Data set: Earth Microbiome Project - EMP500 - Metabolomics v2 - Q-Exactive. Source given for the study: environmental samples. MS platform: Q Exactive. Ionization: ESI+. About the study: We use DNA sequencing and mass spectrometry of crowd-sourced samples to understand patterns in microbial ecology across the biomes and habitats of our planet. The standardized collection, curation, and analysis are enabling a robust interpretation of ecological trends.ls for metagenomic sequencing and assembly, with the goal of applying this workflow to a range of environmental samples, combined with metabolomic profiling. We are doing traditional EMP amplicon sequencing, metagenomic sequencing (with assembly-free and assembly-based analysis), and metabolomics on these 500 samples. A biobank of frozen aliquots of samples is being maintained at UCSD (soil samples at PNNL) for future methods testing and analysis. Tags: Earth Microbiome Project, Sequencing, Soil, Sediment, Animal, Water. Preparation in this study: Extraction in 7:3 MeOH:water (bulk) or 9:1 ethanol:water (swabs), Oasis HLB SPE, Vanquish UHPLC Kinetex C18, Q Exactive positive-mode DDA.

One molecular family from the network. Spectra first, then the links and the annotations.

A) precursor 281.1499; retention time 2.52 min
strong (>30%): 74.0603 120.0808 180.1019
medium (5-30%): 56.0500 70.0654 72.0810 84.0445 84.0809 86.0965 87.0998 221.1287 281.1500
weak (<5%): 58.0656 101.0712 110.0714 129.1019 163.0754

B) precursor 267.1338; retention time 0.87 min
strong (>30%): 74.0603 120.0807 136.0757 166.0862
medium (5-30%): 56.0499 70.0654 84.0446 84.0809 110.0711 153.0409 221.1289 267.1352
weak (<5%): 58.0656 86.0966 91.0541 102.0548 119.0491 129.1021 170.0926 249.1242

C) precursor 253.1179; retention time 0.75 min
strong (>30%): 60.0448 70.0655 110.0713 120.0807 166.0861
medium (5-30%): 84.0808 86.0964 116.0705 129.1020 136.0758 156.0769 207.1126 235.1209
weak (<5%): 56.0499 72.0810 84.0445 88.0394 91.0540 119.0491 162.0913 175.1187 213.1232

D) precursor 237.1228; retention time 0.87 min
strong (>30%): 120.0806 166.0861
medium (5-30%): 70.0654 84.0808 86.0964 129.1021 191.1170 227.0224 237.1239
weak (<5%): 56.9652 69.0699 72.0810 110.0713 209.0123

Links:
B - C: 14.0159 (+CH2)
A - B: 14.0161 (+CH2)
C - D: 15.9951 (+O)

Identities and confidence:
B: Level 3: C13H18N2O4 | [M+H]+ | H-Thr-Phe-OH or isomer | CC(O)C(N)C(=O)NC(Cc1ccccc1)C(=O)O
C: C12H16N2O4, [M+H]+: Ser-phe or an isomer (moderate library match). NC(CO)C(=O)NC(Cc1ccccc1)C(=O)O
A: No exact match. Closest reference: H-Thr-Phe-OH, CC(O)C(N)C(=O)NC(Cc1ccccc1)C(=O)O ([M+H]+ 267.1339), shifted by +14.0157 (+CH2). Likely C14H20N2O4, observed as [M+H]+. Most simply one more CH2 (methylated form or homolog), position undetermined. The scaffold is a hypothesis.
D: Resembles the [M+H]+ spectrum of Glycyl-L-phenylalanine (NCC(=O)NC(Cc1ccccc1)C(=O)O, m/z 223.1077); the precursor differs by +CH2. So [M+H]+ of C12H16N2O3. The scaffold is a hypothesis.
